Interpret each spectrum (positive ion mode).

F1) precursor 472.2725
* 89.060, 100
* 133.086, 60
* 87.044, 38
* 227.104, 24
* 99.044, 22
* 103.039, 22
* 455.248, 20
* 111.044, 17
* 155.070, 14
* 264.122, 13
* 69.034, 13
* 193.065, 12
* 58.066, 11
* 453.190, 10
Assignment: C20H42NO11+; most likely C20H38O11 as [M+NH4]+. No structure assigned. RT = 2.6 min.
Assigned peaks: 455.248: C20H39O11+ (loss of NH3); 193.065: C14H9O+; 155.070: C8H11O3+; 111.044: C6H7O2+; 103.039: C4H7O3+; 99.044: C5H7O2+; 89.060: C4H9O2+; 87.044: C4H7O2+; 69.034: C4H5O+

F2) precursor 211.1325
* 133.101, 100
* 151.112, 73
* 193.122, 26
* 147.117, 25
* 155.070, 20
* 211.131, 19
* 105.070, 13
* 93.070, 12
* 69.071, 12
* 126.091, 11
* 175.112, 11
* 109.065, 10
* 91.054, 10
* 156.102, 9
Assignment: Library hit: Jasmonic acid; C12H18O3; [M+H]+; CCC=CCC1C(=O)CCC1CC(=O)O. RT = 2.6 min.
Assigned peaks: 211.131: C12H19O3+ precursor; 193.122: C12H17O2+ (loss of H2O); 175.112: C12H15O+ (loss of 2 H2O); 155.070: C8H11O3+ (*CC1C(=O)CCC1CC(=O)O); 151.112: C10H15O+ (*C1CCC(=O)C1CC=CCC); 147.117: C11H15+ (loss of CH2O2 + H2O); 109.065: C7H9O+; 105.070: C8H9+; 93.070: C7H9+; 91.054: C7H7+; 69.071: C5H9+ (*CC=CCC)

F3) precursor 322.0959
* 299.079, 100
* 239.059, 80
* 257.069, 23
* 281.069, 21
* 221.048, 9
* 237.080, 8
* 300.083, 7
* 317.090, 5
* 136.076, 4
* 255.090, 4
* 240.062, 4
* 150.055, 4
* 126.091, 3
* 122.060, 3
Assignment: No confident match or formula. RT = 2.7 min

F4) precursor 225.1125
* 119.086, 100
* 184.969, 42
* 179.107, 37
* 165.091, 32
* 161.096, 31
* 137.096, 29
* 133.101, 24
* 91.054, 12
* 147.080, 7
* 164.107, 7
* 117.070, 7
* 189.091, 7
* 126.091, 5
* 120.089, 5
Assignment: Ion formula C12H17O4+; adduct and structure open. RT = 2.7 min.
Assigned peaks: 189.091: C12H13O2+ (loss of 2 H2O); 179.107: C11H15O2+ (loss of CH2O2); 165.091: C10H13O2+ (loss of C2H4O2); 161.096: C11H13O+ (loss of CH2O2 + H2O); 147.080: C10H11O+ (loss of C2H6O3); 137.096: C9H13O+ (loss of C3H4O3); 119.086: C9H11+; 117.070: C9H9+; 91.054: C7H7+

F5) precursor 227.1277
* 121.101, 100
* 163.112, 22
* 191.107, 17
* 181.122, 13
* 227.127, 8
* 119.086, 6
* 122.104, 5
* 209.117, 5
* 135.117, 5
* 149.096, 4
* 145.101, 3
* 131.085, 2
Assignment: Ion formula C12H19O4+; adduct and structure open. RT = 2.7 min.
Assigned peaks: 227.127: C12H19O4+ precursor; 209.117: C12H17O3+ (loss of H2O); 191.107: C12H15O2+ (loss of 2 H2O); 181.122: C11H17O2+ (loss of CH2O2); 163.112: C11H15O+ (loss of CH2O2 + H2O); 135.117: C10H15+ (loss of C2H4O4); 121.101: C9H13+; 119.086: C9H11+

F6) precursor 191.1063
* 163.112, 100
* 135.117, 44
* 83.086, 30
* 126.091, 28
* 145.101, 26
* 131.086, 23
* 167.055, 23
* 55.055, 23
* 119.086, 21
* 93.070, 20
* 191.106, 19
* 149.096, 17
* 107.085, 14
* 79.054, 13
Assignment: Ion formula C12H15O2+; adduct and structure open. RT = 2.8 min.
Assigned peaks: 191.106: C12H15O2+ precursor; 163.112: C11H15O+ (loss of CO); 149.096: C10H13O+ (loss of C2H2O); 145.101: C11H13+ (loss of CH2O2); 135.117: C10H15+ (loss of C2O2); 131.086: C10H11+ (loss of C2H4O2); 119.086: C9H11+ (loss of C3H4O2); 107.085: C8H11+ (loss of C4H4O2); 93.070: C7H9+ (loss of C5H6O2); 83.086: C6H11+; 79.054: C6H7+; 55.055: C4H7+

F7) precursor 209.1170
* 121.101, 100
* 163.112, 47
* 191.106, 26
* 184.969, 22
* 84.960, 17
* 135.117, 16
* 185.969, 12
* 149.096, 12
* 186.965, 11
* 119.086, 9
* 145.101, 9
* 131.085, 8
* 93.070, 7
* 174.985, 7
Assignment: C12H17O3+; most likely C12H16O3 as [M+H]+. No structure assigned. RT = 2.8 min.
Assigned peaks: 191.106: C12H15O2+ (loss of H2O); 163.112: C11H15O+ (loss of CH2O2); 149.096: C10H13O+ (loss of C2H4O2); 145.101: C11H13+ (loss of CH2O2 + H2O); 135.117: C10H15+ (loss of C2H2O3); 131.085: C10H11+ (loss of C2H6O3); 121.101: C9H13+ (loss of C3H4O3); 119.086: C9H11+ (loss of C3H6O3); 93.070: C7H9+

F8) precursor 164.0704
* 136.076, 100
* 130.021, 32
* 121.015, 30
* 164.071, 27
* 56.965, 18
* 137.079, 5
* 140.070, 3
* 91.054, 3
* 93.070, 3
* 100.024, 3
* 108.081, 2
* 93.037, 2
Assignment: Ion formula C9H10NO2+; adduct and structure open. RT = 2.8 min.
Assigned peaks: 164.071: C9H10NO2+ precursor; 136.076: C8H10NO+ (loss of CO)

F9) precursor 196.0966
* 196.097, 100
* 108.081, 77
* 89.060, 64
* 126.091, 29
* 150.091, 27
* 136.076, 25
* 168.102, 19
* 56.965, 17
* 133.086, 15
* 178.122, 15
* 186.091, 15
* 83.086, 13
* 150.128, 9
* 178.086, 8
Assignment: C10H14NO3+; most likely C10H13NO3 as [M+H]+. No structure assigned. RT = 2.8 min.
Possible structures for C10H13NO3 [M+H]+ (probability): 3-(5-formyl-2,4-dimethyl-1H-pyrrol-3-yl)propanoic acid, Cc1[nH]c(C=O)c(C)c1CCC(=O)O, p=0.18; something else, p=0.82
Assigned peaks: 196.097: C10H14NO3+ precursor; 178.086: C10H12NO2+ (loss of H2O); 168.102: C9H14NO2+ (loss of CO); 150.091: C9H12NO+ (loss of CH2O2); 136.076: C8H10NO+ (loss of C2H4O2); 126.091: C7H12NO+ (loss of C3H2O2); 108.081: C7H10N+ (loss of C3H4O3); 89.060: C4H9O2+; 83.086: C6H11+

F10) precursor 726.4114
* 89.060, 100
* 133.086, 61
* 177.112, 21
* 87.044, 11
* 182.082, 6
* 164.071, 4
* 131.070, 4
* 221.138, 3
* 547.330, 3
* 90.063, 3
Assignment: C30H64NO18+; most likely C30H60O18 as [M+NH4]+. No structure assigned. RT = 2.8 min.
Possible structures for C30H60O18 [M+NH4]+ (probability): OCCOCCOCCOCCOCCOCCOCCOCCOCCOCCOCCOCCOC1OC(CO)C(O)C(O)C1O (in silico), p=0.18; something else, p=0.82
Assigned peaks: 182.082: C9H12NO3+; 177.112: C8H17O4+; 89.060: C4H9O2+; 87.044: C4H7O2+

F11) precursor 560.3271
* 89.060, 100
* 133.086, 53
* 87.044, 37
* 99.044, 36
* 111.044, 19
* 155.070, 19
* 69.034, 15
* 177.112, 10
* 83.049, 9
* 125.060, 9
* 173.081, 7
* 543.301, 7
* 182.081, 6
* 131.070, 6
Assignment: C24H50NO13+; most likely C24H46O13 as [M+NH4]+. No structure assigned. RT = 2.8 min.
Assigned peaks: 543.301: C24H47O13+ (loss of NH3); 182.081: C9H12NO3+; 177.112: C8H17O4+; 173.081: C8H13O4+; 155.070: C8H11O3+; 131.070: C6H11O3+; 125.060: C7H9O2+; 111.044: C6H7O2+; 99.044: C5H7O2+; 89.060: C4H9O2+; 87.044: C4H7O2+; 83.049: C5H7O+; 69.034: C4H5O+

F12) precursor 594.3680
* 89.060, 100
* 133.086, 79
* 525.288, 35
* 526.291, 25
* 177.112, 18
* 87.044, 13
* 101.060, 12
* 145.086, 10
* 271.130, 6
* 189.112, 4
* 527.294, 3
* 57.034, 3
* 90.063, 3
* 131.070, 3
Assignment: C25H56NO14+; most likely C25H52O14 as [M+NH4]+. No structure assigned. RT = 2.8 min.
Possible structures for C25H52O14 [M+NH4]+ (probability): OCCOCCOCCOCCOCCOCCOCC(O)COCCOCCOCCOCCOCCO (in silico), p=0.07; OCCOCCOCCOCCOCCOCCOCCOCCOCCOCCOCCOCC(O)CO (in silico), p=0.05; COC(O)COCCOCCOCCOCCOCCOCCOCCOCCOCCOCCOCCO, p=0.04; OCCOCCOCCOCCOCCOCCOCCOCC(O)COCCOCCOCCOCCO (in silico), p=0.03; something else, p=0.81
Assigned peaks: 177.112: C8H17O4+; 145.086: C7H13O3+; 101.060: C5H9O2+; 89.060: C4H9O2+; 87.044: C4H7O2+

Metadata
Organism: Homo sapiens
Acquired on: Q Exactive
Study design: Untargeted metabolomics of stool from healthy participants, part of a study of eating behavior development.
Method: C18 RP-UHPLC, Q Exactive, positive mode
Extract: ethanol-water (9:1)
Material: stool
Clinical group: healthy
Title: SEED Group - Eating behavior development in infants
Tags: Metabolomics
